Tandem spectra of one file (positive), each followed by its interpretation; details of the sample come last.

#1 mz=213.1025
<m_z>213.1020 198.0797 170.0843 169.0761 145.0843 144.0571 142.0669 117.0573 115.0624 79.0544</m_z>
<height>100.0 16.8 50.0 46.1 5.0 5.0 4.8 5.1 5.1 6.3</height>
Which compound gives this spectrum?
Tentative: Harmine (C13H12N2O, [M+H]+), COc1ccc2c(c1)[nH]c1c(C)nccc12, or a close isomer. Compound class: Alkaloids and derivatives / Harmala alkaloids. Eluted at 1256 s.
Assigned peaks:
- 169.0761 C11H9N2+ (loss of C2H4O)
- 170.0843 C11H10N2+•
- 198.0797 C12H10N2O+•
- 213.1020 C13H13N2O+ precursor

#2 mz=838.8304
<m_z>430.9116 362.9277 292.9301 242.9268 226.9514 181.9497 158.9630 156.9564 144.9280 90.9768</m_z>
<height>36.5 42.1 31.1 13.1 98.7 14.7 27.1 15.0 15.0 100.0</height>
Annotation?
No confident match or formula. Eluted at 1258 s.

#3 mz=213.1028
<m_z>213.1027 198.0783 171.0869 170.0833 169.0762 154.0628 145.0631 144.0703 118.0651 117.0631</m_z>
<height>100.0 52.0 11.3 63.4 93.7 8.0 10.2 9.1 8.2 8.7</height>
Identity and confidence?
Neutral formula C13H12N2O ([M+H]+); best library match Harmine, SMILES COc1ccc2c(c1)[nH]c1c(C)nccc12. Class: Harmala alkaloids. Eluted at 1251 s.
Assigned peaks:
- 118.0651 C8H8N+ (loss of C5H5NO)
- 169.0762 C11H9N2+ (loss of C2H4O)
- 170.0833 C11H10N2+•
- 198.0783 C12H10N2O+•
- 213.1027 C13H13N2O+ precursor

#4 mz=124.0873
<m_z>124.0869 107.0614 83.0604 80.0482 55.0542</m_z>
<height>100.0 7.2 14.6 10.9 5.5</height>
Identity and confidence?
Ion formula C6H10N3+; adduct and structure open. Eluted at 1250 s.
Assigned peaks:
- 55.0542 C4H7+ (loss of C2H3N3)
- 83.0604 C4H7N2+ (loss of C2H3N)
- 107.0614 C6H7N2+ (loss of NH3)
- 124.0869 C6H10N3+ precursor

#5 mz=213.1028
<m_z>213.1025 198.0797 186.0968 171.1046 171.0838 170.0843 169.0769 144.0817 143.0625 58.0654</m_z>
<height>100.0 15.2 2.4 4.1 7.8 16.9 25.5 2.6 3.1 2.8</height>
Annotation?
[M+H]+ of C13H12N2O. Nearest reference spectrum Harmine, COc1ccc2c(c1)[nH]c1c(C)nccc12; the fit is partial, so an isomer is as likely. Class: Alkaloids and derivatives / Harmala alkaloids. Eluted at 1250 s.
Assigned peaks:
- 144.0817 C10H10N+ (loss of C3H3NO)
- 169.0769 C11H9N2+ (loss of C2H4O)
- 170.0843 C11H10N2+•
- 198.0797 C12H10N2O+•
- 213.1025 C13H13N2O+ precursor

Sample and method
Organism: Pseudomonas aeruginosa
MS platform: timsTOF Pro
Sample metadata: extract: methanol; medium: LB medium; material: bacterial cell pellet; strain: isolate ZG302383; method: reversed-phase C18 LC-MS, ESI positive, timsTOF Pro; time: grown to OD600 about 2
Project: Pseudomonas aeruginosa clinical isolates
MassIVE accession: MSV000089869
